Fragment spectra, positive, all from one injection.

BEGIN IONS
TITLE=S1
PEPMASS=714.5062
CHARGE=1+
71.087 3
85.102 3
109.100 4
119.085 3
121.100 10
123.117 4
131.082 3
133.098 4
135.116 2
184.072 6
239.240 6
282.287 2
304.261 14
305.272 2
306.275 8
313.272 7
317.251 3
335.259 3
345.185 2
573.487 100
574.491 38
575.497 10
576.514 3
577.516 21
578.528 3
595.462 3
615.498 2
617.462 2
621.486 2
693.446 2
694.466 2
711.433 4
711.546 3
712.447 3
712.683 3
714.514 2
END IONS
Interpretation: Composition C39H73NO8P+; not identified further. Likely class: Glycerophospholipids. (p = 1.00). RT = 10.7 min.
Peak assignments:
121.100 C9H13+
184.072 C5H15NO4P+
304.261 C20H34NO+
313.272 C19H37O3+
573.487 C37H65O4+
577.516 C37H69O4+

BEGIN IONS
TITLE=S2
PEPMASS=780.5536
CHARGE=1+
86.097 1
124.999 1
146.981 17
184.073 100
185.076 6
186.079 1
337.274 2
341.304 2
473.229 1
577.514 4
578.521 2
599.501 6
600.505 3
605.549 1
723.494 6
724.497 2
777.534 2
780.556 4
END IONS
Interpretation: Likely formula C44H78NO8P ([M+H]+, ion C44H79NO8P+). Likely class: Glycerophospholipids. (p = 0.95). RT = 11.1 min.
Peak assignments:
184.073 C5H15NO4P+
577.514 C37H69O4+
599.501 C39H67O4+
723.494 C41H72O8P+ (loss of C3H7N)
780.556 C44H79NO8P+ (precursor)

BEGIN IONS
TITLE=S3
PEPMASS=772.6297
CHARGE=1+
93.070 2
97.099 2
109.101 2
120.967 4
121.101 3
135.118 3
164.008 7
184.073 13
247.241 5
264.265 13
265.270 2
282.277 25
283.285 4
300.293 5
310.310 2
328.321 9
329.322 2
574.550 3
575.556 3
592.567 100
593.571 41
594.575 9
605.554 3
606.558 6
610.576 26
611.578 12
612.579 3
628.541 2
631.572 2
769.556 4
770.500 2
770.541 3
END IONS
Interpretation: Composition C44H86NO9+; not identified further. Likely class: Sphingolipids. (p = 0.99). RT = 11.2 min.
Peak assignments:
247.241 C18H31+
282.277 C18H36NO+
328.321 C20H42NO2+
592.567 C38H74NO3+
606.558 C42H72NO+
610.576 C38H76NO4+

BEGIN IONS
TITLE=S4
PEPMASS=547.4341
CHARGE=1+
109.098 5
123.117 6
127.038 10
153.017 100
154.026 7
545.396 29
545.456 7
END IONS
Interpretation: Likely formula C34H58O5 ([M+H]+, ion C34H59O5+). Likely class: Benzopyrans. (p = 0.91). RT = 11.6 min.
Peak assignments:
123.117 C9H15+
127.038 C6H7O3+
153.017 C7H5O4+
Ranked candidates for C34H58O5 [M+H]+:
2,5,7-trihydroxy-2-pentacosyl-3H-chromen-4-one, CCCCCCCCCCCCCCCCCCCCCCCCCC1(O)CC(=O)c2c(O)cc(O)cc2O1 49%
something else 51%

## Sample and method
Source given for the study: food metagenome
Acquired on: maXis
Preparation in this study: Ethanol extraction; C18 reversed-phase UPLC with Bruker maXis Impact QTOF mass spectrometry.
Sample: method: C18 RP-UPLC, Bruker maXis Impact QTOF; material: food; extract: ethanol
Data set: ONR - Human Diet - QTOF
Tags: food
